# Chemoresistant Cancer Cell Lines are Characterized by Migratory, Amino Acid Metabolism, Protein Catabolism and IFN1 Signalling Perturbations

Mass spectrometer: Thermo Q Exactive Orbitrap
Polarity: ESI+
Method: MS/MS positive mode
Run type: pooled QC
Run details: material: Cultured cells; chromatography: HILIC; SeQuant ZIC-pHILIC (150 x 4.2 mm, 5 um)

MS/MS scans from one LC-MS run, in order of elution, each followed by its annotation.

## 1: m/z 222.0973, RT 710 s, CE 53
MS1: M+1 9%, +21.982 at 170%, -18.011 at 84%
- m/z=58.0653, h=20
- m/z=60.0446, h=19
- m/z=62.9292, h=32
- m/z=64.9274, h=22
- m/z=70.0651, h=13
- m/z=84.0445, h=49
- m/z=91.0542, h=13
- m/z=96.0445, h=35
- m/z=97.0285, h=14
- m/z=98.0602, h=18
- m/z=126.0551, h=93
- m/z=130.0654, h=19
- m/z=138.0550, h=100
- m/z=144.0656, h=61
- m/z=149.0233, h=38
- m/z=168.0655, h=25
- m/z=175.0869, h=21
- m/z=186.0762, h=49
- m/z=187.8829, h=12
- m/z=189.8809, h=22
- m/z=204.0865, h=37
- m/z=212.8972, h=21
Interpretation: Peaks explained: 144.0656 C6H10NO3+, 138.0550 C7H8NO2+, 126.0551 C6H8NO2+, 84.0445 C4H6NO+. C8H16NO6+; most likely C8H15NO6 as [M+H]+. No structure assigned.

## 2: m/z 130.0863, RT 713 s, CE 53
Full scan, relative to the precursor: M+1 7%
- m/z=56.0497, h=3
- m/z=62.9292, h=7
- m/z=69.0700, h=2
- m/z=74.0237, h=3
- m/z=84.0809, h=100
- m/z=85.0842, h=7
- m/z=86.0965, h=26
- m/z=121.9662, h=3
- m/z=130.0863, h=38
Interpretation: Peaks explained: 86.0965 C5H12N+, 84.0809 C5H10N+. C6H12NO2+; most likely C6H11NO2 as [M+H]+. No structure assigned.
Possible structures for C6H11NO2 [M+H]+ (probability): Pipecolic acid, O=C(O)C1CCCCN1 (30%) | 2-iminohexanoic acid, CCCCC(=N)C(=O)O (4%) | 1-Piperidine carboxylic acid, O=C(O)N1CCCCC1 (4%) | 2-imino-3-methylpentanoic acid, CCC(C)C(=N)C(=O)O (3%) | none of these (59%)

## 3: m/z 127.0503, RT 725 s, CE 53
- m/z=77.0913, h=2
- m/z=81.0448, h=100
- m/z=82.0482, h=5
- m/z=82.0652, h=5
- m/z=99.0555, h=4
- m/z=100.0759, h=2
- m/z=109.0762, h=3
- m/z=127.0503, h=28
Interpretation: C5H7N2O2+; most likely C5H6N2O2 as [M+H]+. No structure assigned. Likely class: Azoles.
Possible structures for C5H6N2O2 [M+H]+ (probability): 4-imidazoleacetic acid, O=C(O)Cc1cnc[nH]1 (26%) | none of these (74%)

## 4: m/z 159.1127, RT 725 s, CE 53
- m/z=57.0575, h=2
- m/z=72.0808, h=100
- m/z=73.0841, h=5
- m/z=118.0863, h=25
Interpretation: Fragment formulas: 118.0863 C5H12NO2+, 72.0808 C4H10N+. C7H15N2O2+; most likely C7H14N2O2 as [M+H]+. No structure assigned. Likely class: Carboxylic acids and derivatives.

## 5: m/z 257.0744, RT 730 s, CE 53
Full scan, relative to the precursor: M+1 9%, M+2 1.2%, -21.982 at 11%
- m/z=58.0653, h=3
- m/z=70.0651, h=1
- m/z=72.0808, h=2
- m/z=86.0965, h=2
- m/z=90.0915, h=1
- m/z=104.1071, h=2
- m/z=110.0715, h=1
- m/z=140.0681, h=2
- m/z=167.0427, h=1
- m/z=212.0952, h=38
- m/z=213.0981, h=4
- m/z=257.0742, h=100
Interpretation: Best formula C14H12N2OS as [M+H]+; not identified further.

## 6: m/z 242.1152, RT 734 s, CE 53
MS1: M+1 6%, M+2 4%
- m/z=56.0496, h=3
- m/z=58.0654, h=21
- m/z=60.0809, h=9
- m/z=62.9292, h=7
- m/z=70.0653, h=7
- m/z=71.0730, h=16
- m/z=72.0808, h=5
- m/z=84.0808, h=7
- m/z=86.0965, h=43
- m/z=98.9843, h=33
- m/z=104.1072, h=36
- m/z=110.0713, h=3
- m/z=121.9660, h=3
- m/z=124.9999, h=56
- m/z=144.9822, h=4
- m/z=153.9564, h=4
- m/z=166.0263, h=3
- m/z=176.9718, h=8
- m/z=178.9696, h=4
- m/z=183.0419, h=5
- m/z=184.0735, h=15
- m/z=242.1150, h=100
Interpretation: Fragment formulas: 124.9999 C2H6O4P+, 104.1072 C5H14NO+, 98.9843 H4O4P+, 86.0965 C5H12N+. Composition C8H21NO5P+; not identified further.
Possible structures (probability): C[N+](C)(C)CCOP(=O)(O)OCCCO as [M]+ (30%) | CC(O)COP(=O)([O-])OCC[N+](C)(C)C as [M+H]+ (in silico) (9%) | none of these (61%)

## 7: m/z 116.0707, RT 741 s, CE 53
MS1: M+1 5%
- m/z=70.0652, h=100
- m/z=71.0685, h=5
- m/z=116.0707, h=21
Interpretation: Proline, O=C(O)C1CCCN1; C5H9NO2, [M+H]+. No standard was run. Likely class: Carboxylic acids and derivatives.
Possible structures for C5H9NO2 [M+H]+ (probability): Proline, O=C(O)C1CCCN1 (92%) | none of these (8%)

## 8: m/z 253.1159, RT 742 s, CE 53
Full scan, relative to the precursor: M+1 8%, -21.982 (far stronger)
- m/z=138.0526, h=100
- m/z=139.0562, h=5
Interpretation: Composition C10H18N2NaO4+; not identified further. This ion alone may not settle the call.

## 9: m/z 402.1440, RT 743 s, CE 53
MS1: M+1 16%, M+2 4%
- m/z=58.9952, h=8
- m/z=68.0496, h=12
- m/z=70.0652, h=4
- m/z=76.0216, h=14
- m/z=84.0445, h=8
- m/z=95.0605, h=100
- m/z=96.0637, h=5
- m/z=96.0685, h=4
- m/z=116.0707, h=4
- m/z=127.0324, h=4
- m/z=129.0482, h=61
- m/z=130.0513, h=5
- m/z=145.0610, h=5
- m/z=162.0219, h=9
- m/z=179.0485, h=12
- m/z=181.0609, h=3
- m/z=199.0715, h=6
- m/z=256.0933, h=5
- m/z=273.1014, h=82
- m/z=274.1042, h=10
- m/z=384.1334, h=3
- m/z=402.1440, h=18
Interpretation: Main product ions: 273.1014 C10H17N4O3S+, 129.0482 C5H9N2S+, 95.0605 C5H7N2+. C15H24N5O6S+; most likely C15H23N5O6S as [M+H]+. No structure assigned. Likely class: Carboxylic acids and derivatives.
Possible structures for C15H23N5O6S [M+H]+ (probability): Cc1[nH]cnc1CSCC(NC(=O)CCC(N)C(=O)O)C(=O)NCC(=O)O (in silico) (11%) | none of these (89%)

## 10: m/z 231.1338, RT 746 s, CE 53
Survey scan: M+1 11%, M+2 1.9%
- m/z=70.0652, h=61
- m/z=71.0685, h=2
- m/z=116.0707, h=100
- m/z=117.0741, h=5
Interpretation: Main product ions: 116.0707 C5H10NO2+, 70.0652 C4H8N+. Composition C10H19N2O4+; not identified further. Likely class: Carboxylic acids and derivatives.

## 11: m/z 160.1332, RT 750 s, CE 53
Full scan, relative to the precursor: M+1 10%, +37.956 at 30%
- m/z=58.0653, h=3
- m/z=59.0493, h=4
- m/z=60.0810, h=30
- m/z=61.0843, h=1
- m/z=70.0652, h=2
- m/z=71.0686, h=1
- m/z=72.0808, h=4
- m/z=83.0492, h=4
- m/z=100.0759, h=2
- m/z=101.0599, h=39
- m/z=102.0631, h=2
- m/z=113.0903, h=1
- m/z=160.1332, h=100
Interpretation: Peaks explained: 101.0599 C5H9O2+, 60.0810 C3H10N+. Composition C8H18NO2+; not identified further.

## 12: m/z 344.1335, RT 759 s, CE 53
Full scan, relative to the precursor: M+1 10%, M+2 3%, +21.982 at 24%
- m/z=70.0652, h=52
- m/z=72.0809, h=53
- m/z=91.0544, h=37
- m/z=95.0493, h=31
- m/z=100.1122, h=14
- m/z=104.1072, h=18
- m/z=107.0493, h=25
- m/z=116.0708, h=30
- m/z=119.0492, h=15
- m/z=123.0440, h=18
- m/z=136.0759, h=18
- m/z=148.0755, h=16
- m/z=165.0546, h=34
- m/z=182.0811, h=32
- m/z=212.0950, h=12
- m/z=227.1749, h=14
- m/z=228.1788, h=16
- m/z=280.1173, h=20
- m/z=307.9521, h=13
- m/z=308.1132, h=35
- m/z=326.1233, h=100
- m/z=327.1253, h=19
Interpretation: Fragment formulas: 326.1233 C15H20NO7+, 72.0809 C4H10N+, 70.0652 C4H8N+. Ion formula probably C15H22NO8+.

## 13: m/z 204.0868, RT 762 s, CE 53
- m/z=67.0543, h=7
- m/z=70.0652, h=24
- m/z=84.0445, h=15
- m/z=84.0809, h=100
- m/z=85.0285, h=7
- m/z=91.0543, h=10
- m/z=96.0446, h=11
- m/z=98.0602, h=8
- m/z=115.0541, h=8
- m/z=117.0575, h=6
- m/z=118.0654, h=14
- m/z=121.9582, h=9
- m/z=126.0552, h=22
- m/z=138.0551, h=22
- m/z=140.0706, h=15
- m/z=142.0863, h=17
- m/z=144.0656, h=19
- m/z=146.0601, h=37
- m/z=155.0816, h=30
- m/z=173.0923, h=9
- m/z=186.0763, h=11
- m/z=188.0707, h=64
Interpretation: Assigned ions: 138.0551 C7H8NO2+, 126.0552 C6H8NO2+, 84.0809 C5H10N+, 70.0652 C4H8N+. Composition C8H14NO5+; not identified further.
Possible structures (probability): N-acetylglucosamine, CC(=O)NC1C(O)OC(CO)C(O)C1O as [M+H-H2O]+ (11%) | 2-Acetamidoglucal, CC(=O)NC1=COC(CO)C(O)C1O as [M+H]+ (4%) | none of these (85%)

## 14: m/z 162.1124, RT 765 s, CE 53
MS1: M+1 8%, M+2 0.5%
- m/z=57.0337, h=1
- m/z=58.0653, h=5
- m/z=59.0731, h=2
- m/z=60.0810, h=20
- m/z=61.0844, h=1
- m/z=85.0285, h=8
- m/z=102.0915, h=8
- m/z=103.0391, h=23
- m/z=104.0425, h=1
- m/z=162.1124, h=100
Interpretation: Peaks explained: 103.0391 C4H7O3+, 85.0285 C4H5O2+, 60.0810 C3H10N+. Composition C7H16NO3+; not identified further. Likely class: Organonitrogen compounds.

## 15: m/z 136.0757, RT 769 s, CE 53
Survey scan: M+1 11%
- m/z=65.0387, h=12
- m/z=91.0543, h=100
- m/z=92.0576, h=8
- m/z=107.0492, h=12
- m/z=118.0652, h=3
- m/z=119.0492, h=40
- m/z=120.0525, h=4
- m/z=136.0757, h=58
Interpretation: Peaks explained: 119.0492 C8H7O+, 91.0543 C7H7+, 65.0387 C5H5+. Composition C8H10NO+; not identified further.

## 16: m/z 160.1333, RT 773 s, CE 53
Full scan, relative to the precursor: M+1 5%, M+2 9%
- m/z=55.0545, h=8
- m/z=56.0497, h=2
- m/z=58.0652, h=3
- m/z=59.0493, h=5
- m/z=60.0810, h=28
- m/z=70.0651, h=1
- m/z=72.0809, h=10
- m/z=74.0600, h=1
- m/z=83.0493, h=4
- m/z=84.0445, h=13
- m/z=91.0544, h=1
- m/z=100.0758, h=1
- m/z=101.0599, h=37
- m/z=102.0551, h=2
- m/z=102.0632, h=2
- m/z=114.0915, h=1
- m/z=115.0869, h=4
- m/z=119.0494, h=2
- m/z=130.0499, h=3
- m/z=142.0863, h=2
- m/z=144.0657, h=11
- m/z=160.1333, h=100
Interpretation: Main product ions: 101.0599 C5H9O2+, 84.0445 C4H6NO+, 60.0810 C3H10N+. Composition C8H18NO2+; not identified further.

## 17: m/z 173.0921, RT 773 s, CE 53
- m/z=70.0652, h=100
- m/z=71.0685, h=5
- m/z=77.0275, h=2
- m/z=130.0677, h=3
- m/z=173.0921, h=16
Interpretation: C7H13N2O3+; most likely C7H12N2O3 as [M+H]+. No structure assigned. Likely class: Carboxylic acids and derivatives.
Possible structures for C7H12N2O3 [M+H]+ (probability): Glycyl-L-proline, NCC(=O)N1CCCC1C(=O)O (29%) | H-pro-gly-oh, O=C(O)CNC(=O)C1CCCN1 (5%) | none of these (66%)

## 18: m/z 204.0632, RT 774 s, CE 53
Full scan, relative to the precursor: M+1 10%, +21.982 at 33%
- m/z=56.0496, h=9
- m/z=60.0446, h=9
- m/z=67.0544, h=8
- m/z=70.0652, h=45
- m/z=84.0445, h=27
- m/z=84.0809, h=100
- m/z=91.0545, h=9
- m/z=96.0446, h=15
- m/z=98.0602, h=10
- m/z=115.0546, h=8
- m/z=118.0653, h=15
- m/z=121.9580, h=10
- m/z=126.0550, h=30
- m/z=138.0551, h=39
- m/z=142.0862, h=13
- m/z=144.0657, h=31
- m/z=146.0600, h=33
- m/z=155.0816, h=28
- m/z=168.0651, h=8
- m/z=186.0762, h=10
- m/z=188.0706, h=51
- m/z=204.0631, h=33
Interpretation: Composition C9H11NNaO3+; not identified further. This ion alone may not settle the call.

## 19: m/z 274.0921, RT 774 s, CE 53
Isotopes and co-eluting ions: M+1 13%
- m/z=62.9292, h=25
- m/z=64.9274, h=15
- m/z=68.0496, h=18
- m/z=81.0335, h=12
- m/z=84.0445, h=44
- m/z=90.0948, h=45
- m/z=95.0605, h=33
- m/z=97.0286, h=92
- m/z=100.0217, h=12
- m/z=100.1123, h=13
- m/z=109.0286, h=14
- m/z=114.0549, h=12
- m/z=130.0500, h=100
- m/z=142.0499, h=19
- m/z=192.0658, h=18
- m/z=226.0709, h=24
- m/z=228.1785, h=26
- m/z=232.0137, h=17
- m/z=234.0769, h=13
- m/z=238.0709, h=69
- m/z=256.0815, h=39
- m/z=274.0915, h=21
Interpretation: Fragment formulas: 238.0709 C11H12NO5+, 130.0500 C5H8NO3+, 97.0286 C5H5O2+, 84.0445 C4H6NO+. Composition C11H16NO7+; not identified further.
Possible structures for C11H17NO8 [M+H-H2O]+ (probability): N-Fructosyl pyroglutamate, O=C(O)C1CCC(=O)N1CC1(O)OC(CO)C(O)C1O (12%) | O=C(O)C1CCC(=O)N1CC1(O)OCC(O)C(O)C1O (7%) | O=C(CN1C(=O)CCC1C(=O)O)C(O)C(O)C(O)CO (4%) | none of these (77%)

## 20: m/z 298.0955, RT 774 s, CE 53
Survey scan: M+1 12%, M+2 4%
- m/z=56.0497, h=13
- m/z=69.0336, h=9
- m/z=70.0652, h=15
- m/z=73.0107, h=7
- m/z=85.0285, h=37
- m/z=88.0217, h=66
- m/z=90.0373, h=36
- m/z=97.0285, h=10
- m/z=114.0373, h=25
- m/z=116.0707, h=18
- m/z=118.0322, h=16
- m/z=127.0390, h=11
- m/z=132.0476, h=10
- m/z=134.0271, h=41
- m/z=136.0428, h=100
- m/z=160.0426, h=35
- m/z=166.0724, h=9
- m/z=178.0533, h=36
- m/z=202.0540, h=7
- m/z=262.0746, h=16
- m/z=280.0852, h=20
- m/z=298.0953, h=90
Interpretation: Main product ions: 136.0428 C4H10NO2S+, 88.0217 C3H6NS+. C10H20NO7S+; most likely C10H19NO7S as [M+H]+. No structure assigned.
Possible structures for C10H19NO7S [M+H]+ (probability): NC(CCSC1OC(CO)C(O)C(O)C1O)C(=O)O (in silico) (8%) | O=C(O)C(CCS)NC1OC(CO)C(O)C(O)C1O (in silico) (7%) | none of these (85%)

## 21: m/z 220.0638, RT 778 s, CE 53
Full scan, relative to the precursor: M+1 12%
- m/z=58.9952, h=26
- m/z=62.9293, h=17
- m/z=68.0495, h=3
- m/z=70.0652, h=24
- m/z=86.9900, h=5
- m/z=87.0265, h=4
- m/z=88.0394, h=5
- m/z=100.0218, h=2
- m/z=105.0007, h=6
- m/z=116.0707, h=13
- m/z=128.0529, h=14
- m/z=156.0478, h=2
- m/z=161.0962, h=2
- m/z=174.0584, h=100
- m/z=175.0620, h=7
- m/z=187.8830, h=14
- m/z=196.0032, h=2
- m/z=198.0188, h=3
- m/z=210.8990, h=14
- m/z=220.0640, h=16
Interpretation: Fragment formulas: 174.0584 C7H12NO2S+, 128.0529 C6H10NS+, 116.0707 C5H10NO2+, 105.0007 C3H5O2S+, 70.0652 C4H8N+, 58.9952 C2H3S+. C8H14NO4S+; most likely C8H13NO4S as [M+H]+. No structure assigned. Likely class: Carboxylic acids and derivatives.

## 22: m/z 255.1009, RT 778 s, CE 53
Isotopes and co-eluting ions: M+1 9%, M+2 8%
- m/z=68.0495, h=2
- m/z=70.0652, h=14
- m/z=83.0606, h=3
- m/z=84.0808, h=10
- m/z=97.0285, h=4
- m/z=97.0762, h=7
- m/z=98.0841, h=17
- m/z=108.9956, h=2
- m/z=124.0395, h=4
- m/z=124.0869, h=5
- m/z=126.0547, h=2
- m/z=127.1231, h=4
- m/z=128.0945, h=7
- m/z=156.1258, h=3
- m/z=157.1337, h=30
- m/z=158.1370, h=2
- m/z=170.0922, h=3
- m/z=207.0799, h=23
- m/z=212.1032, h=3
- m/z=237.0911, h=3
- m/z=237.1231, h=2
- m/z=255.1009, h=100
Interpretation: Fragment formulas: 207.0799 C7H15N2O3S+, 157.1337 C8H17N2O+, 84.0808 C5H10N+, 70.0652 C4H8N+. Level 4: C8H18N2O5S | [M+H]+.

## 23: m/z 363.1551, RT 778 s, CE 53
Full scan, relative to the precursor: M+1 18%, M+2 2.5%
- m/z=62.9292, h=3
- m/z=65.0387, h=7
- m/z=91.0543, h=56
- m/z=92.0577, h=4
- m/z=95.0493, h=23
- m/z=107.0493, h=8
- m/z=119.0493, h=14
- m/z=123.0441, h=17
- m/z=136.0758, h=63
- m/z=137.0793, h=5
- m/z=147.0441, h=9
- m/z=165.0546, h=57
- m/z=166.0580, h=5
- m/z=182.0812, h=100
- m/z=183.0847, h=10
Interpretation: Fragment formulas: 182.0812 C9H12NO3+, 165.0546 C9H9O3+, 136.0758 C8H10NO+. Composition C18H23N2O6+; not identified further. Likely class: Carboxylic acids and derivatives.

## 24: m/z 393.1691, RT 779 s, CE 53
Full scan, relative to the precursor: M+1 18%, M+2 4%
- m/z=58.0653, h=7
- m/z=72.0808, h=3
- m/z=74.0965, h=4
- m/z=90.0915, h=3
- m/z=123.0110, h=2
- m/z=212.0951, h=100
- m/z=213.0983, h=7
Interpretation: No confident match or formula.

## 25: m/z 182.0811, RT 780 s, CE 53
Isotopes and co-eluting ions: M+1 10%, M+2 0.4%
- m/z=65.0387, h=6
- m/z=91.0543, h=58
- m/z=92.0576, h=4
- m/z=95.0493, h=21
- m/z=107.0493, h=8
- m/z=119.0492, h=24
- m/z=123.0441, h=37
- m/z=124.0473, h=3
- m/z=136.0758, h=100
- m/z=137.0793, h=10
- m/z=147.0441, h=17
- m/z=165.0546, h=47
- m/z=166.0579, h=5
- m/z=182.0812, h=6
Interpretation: The precursor loses H3N (ammonia) to 165.0546, CH2O2 (formic acid (or H2O + CO)) to 136.0758. Marker ions: 136.0758 tyrosine immonium, 91.0543 benzyl/tropylium. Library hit: Tyrosine; C9H11NO3; [M+H]+; NC(Cc1ccc(O)cc1)C(=O)O. No standard was run, so an isomer is possible. Compound class: Organic acids and derivatives > Carboxylic acids and derivatives.
